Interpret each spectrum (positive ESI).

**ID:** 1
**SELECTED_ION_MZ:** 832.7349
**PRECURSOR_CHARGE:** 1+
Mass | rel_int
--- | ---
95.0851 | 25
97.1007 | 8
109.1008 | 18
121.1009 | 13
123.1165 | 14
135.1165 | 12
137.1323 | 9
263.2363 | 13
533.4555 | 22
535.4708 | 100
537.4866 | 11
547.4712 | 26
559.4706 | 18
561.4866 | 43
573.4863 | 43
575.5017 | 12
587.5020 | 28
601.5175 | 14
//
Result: Lipid: TG 49:3 (C52H94O6, [M+NH4]+). It comes off at 1623 s.
Assigned peaks: 95.0851 C7H11+; 97.1007 C7H13+; 109.1008 C8H13+; 121.1009 C9H13+; 123.1165 C9H15+; 135.1165 C10H15+; 137.1323 C10H17+; 263.2363 C18H31O+; 533.4555 C34H61O4+; 535.4708 C34H63O4+; 537.4866 C34H65O4+; 547.4712 C35H63O4+; 559.4706 C36H63O4+; 561.4866 C36H65O4+; 573.4863 C37H65O4+; 575.5017 C37H67O4+; 587.5020 C38H67O4+; 601.5175 C39H69O4+

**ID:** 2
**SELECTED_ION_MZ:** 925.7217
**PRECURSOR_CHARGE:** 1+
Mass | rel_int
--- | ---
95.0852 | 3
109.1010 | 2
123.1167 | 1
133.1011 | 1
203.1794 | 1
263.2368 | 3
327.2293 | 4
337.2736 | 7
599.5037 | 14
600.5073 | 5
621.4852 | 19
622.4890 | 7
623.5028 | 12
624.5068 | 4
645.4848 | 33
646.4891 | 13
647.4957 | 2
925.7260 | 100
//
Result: C59H98NaO6+; most likely C59H98O6 as [M+Na]+. No structure assigned. Likely class: Glycerolipids. Confidence 0.95. It comes off at 1604 s.
Assigned peaks: 95.0852 C7H11+; 109.1010 C8H13+; 123.1167 C9H15+; 133.1011 C10H13+; 203.1794 C15H23+; 263.2368 C18H31O+; 327.2293 C20H32NaO2+; 337.2736 C21H37O3+; 599.5037 C39H67O4+; 623.5028 C41H67O4+; 925.7260 C59H98NaO6+ (precursor)

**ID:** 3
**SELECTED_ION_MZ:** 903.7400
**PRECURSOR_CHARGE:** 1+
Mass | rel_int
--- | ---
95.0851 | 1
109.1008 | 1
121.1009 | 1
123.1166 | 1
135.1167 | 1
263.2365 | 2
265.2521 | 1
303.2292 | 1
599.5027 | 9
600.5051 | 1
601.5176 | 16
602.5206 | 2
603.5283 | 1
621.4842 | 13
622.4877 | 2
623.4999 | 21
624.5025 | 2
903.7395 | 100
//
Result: C57H100NaO6+; most likely C57H100O6 as [M+Na]+. No structure assigned. Likely class: Glycerolipids. Confidence 0.99. It comes off at 1643 s.
Assigned peaks: 95.0851 C7H11+; 109.1008 C8H13+; 123.1166 C9H15+; 135.1167 C10H15+; 263.2365 C18H31O+; 265.2521 C18H33O+; 303.2292 C18H32NaO2+; 599.5027 C39H67O4+; 603.5283 C37H72NaO4+; 903.7395 C57H100NaO6+ (precursor)

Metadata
Organism or sample type: Homo sapiens
Mass spectrometer: LTQ Velos ETD
Method: LC-MS/MS lipidomics, positive mode
Material: blood plasma
Data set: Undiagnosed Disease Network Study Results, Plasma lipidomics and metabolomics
